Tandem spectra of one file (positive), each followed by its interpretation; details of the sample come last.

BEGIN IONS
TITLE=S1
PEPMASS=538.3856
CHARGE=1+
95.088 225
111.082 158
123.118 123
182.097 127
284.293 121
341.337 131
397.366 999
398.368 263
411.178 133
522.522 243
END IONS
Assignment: LPE 22:0, C27H56NO7P, [M+H]+; lysophosphatidylethanolamine by its class-specific fragments. RT 8.7 min.
Annotated peaks: 397.366 C25H49O3+ loss of C2H8NO4P; 284.293 C18H38NO+; 182.097 C13H12N+; 123.118 C9H15+; 111.082 C7H11O+

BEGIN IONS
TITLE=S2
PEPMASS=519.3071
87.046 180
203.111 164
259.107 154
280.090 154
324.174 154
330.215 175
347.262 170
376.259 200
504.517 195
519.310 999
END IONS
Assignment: Not annotated. RT 9.0 min.

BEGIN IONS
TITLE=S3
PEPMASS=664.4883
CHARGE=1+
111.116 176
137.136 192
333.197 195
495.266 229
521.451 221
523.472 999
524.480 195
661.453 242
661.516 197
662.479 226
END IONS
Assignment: phosphatidylethanolamine; PE 30:0; C35H70NO8P; [M+H]+. Sum composition; the individual chains are not resolved. RT 10.6 min.
Annotated peaks: 523.472 C33H63O4+ loss of C2H8NO4P; 111.116 C8H15+

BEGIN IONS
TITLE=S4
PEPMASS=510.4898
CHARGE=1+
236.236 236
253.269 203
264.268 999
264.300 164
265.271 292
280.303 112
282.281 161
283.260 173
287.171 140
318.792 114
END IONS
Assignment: ceramide; Cer 18:1;O2/14:0; C32H63NO3; [M+H]+. Double-bond positions are not determined. RT 11.3 min.
Annotated peaks: 282.281 C18H36NO+; 264.268 C18H34N+; 236.236 C16H30N+

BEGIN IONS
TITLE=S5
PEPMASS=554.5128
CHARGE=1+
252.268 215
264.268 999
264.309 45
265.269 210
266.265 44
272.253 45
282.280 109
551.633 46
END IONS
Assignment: Ion C34H68NO4+, likely [M+H]+ of C34H67NO4; structure open. RT 11.8 min.
Annotated peaks: 282.280 C18H36NO+; 264.268 C18H34N+; 252.268 C17H34N+

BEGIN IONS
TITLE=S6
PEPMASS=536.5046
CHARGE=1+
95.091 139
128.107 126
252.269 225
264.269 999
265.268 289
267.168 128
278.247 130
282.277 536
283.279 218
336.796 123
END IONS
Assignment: Fragments are those of a ceramide. Mass fits Cer 18:1;O2/16:1, C34H65NO3, as [M+H]+. Double-bond positions are not determined. RT 11.8 min.
Annotated peaks: 282.277 C18H36NO+; 278.247 C18H32NO+; 264.269 C18H34N+; 252.269 C17H34N+; 128.107 C7H14NO+

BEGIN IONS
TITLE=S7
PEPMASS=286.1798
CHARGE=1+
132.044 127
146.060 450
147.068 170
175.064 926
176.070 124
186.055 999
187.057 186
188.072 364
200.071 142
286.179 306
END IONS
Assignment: Ion C18H24NO2+, likely [M+H]+ of C18H23NO2; structure open. Likely class: Quinolines and derivatives. RT 11.9 min.
Structure candidates for C18H23NO2 [M+H]+, most likely first: 1-hydroxy-2-(non-1-en-1-yl)quinolin-4-one, CCCCCCCC=Cc1cc(=O)c2ccccc2n1O: 0.30; CCCCCCCC=Cc1[nH]c2ccccc2c(=O)c1O (in silico): 0.12; something else: 0.58
Annotated peaks: 286.179 precursor; 200.071 C12H10NO2+ loss of C6H14; 188.072 C11H10NO2+ loss of C7H14; 186.055 C11H8NO2+ loss of C7H16; 146.060 C9H8NO+ loss of C9H16O; 132.044 C8H6NO+ loss of C10H18O

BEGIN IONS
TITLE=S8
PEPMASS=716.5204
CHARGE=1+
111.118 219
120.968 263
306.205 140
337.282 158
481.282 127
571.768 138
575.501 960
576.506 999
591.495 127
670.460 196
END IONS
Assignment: phosphatidylethanolamine; PE 34:2; C39H74NO8P; [M+H]+. RT 12.8 min.
Annotated peaks: 575.501 C37H67O4+ loss of C2H8NO4P; 306.205 C18H28NO3+; 120.968 C2H2O4P+; 111.118 C8H15+

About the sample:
Study organism: Homo sapiens
Instrument: maXis
Preparation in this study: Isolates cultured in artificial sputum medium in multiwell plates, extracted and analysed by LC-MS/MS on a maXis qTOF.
Medium: artificial sputum medium
Material: culture
Study: CF Strains ASM Media
